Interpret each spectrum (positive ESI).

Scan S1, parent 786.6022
86.0964 20 "C5H12N+"
124.0867 4
125.0000 16 "C2H6O4P+"
146.9815 3
184.0735 100 "C5H15NO4P+"
185.0768 5
-> Ion formula C44H85NO8P+; adduct and structure open. Confidence 1.00. Eluted at 368 s.

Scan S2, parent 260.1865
78.0478 5
79.0574 6
81.0347 9 "C5H5O+"
85.0280 100 "C4H5O2+"
86.0309 6
95.0498 8 "C6H7O+"
100.0228 5
103.0410 8
105.0618 5
109.0675 5
113.0362 6
115.0528 9 "C9H7+"
119.0899 6
120.0856 5
122.0964 5 "C8H12N+"
128.0606 4
131.0545 5
137.0592 5 "C8H9O2+"
144.1046 7
145.0979 4
147.0822 5 "C10H11O+"
152.0810 5
158.0616 4
160.1069 4
161.0335 6
166.0636 5
178.0765 7
185.0648 6
190.9667 5
201.1132 11 "C10H17O4+ loss of C3H9N"
204.1135 5
210.1504 8 "C12H20NO2+ loss of CH6O2"
212.0642 6
215.1105 5
245.1741 5
260.1869 19 "C13H26NO4+ (precursor)"
-> Ion formula C13H26NO4+; adduct and structure open. Likely class: Fatty Acyls. Confidence 0.93. Eluted at 152 s.

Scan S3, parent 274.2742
79.0577 2
84.0818 1 "C5H10N+"
85.0649 2 "C5H9O+"
88.0758 25 "C4H10NO+"
91.0568 3
101.0579 1
102.0914 3 "C5H12NO+"
103.0544 2
105.0433 2
105.0658 2
106.0863 7 "C4H12NO2+"
107.0863 3 "C8H11+"
111.0675 2
117.0674 2
123.1167 2 "C9H15+"
127.0359 2
128.0621 1
131.0871 2
135.1162 1 "C10H15+"
137.0924 2
143.0830 1
145.0651 2
150.1344 1
152.0649 1
157.0695 2
163.0964 2
165.0546 1
179.1357 2
195.1201 3
201.1615 2
212.2359 12 "C14H30N+ loss of C2H6O2"
255.1352 1
256.2633 8 "C16H34NO+ loss of H2O"
257.2644 5
258.2686 2
274.2749 100 "C16H36NO2+ (precursor)"
-> Ion formula C16H36NO2+; adduct and structure open. Confidence 0.97. Eluted at 178 s.
Candidates, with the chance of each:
  Palmitic acid, CCCCCCCCCCCCCCCC(=O)O as [M+NH4]+ 30%
  Lauryldiethanolamine, CCCCCCCCCCCCN(CCO)CCO as [M+H]+ 23%
  something else 47%

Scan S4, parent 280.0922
86.0963 53 "C5H12N+"
90.0544 5 "C3H8NO2+"
104.1082 65 "C5H14NO+ choline"
105.8726 5
114.8935 3
118.0901 5
132.0782 8
136.0461 9
137.0425 6
162.1145 8
164.9316 13
184.0011 8
207.0526 4
221.0183 100 "C5H11NaO6P+ loss of C3H9N"
222.0245 7
280.0909 32 "C8H20NNaO6P+ (precursor)"
-> Best structure, with high confidence: Glycero-3-phosphocholine, C[N+](C)(C)CCOP(=O)([O-])OCC(O)CO (C8H20NO6P, [M+Na]+). Likely class: Glycerophospholipids. Confidence 0.94. Eluted at 17 s.
Candidates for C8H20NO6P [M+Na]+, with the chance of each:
  Glycero-3-phosphocholine, C[N+](C)(C)CCOP(=O)([O-])OCC(O)CO 94%
  something else 6%

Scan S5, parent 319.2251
79.0544 100 "C6H7+"
81.0337 8 "C5H5O+"
81.0714 34 "C6H9+"
83.0906 11
91.0549 60 "C7H7+"
92.0595 33
93.0709 21 "C7H9+"
95.0460 28 "C4H8NaO+"
95.0841 22
104.0550 8
107.0504 24 "C7H7O+"
115.0569 17
116.0633 17
117.0721 17
119.0874 29
123.0830 13
128.0648 9
133.0991 15
135.1197 20
137.0607 14 "C8H9O2+"
143.0678 12 "C5H12NaO3+"
149.0970 9 "C10H13O+"
151.0767 15 "C9H11O2+"
165.0716 16
179.1014 10
183.0844 8
189.1292 11
205.1669 12
209.0102 8
235.1687 10
259.0196 10
263.1537 8
289.1809 8
303.2279 16
317.2114 50
319.2238 77 "C18H32NaO3+ (precursor)"
-> Ion formula C18H32NaO3+; adduct and structure open. Another ion of the same compound would help confirm this. Confidence 0.98. Eluted at 229 s.

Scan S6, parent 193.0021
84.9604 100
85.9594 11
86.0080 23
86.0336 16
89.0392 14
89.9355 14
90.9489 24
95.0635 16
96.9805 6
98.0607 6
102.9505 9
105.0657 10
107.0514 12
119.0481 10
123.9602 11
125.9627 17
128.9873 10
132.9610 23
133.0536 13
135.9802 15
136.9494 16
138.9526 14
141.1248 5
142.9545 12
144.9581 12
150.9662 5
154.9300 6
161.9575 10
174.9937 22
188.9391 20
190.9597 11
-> No annotation. Eluted at 128 s.

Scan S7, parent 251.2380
79.0545 100 "C6H7+"
80.0588 13
81.0390 13
81.0701 33 "C6H9+"
91.0529 18 "C7H7+"
93.0718 12
95.0854 53 "C7H11+"
97.0656 22 "C6H9O+"
97.0927 6
105.0452 9
105.0668 25
107.0833 11
109.0954 9
111.0793 16 "C7H11O+"
118.0669 12
142.0817 16
148.9782 5
154.0881 16
178.0769 9
194.9444 15
203.8865 17
251.2393 34 "C17H31O+ (precursor)"
-> Ion C17H31O+, likely [M+H]+ of C17H30O; structure open. Confidence 0.93. Eluted at 227 s.

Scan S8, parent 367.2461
79.0540 43 "C6H7+"
80.0569 6
81.0339 12 "C5H5O+"
81.0712 36 "C6H9+"
83.0498 16 "C5H7O+"
85.0289 18 "C4H5O2+"
91.0533 26 "C7H7+"
92.0594 6
93.0710 14 "C7H9+"
94.0729 11
95.0510 16
95.0848 12 "C7H11+"
101.0597 11 "C5H9O2+"
105.0451 7
105.0718 24
107.0488 20 "C7H7O+"
107.0832 10
109.1019 7 "C8H13+"
117.0699 31 "C9H9+"
119.0501 11 "C8H7O+"
119.0845 9 "C9H11+"
129.0690 19 "C10H9+"
131.0849 19 "C10H11+"
135.0776 12
137.0935 7
141.0706 11 "C11H9+"
143.0882 13
145.0650 11 "C10H9O+"
147.0791 9 "C10H11O+"
159.0812 8 "C11H11O+"
183.1152 6
199.1116 6 "C14H15O+"
292.2269 6
308.2591 7
365.2309 12
367.2448 100 "C21H35O5+ (precursor)"
-> Ion formula C21H35O5+; adduct and structure open. Confidence 0.99. Eluted at 191 s.

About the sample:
Acquired on: maXis
Sample: run type: pooled QC
Title: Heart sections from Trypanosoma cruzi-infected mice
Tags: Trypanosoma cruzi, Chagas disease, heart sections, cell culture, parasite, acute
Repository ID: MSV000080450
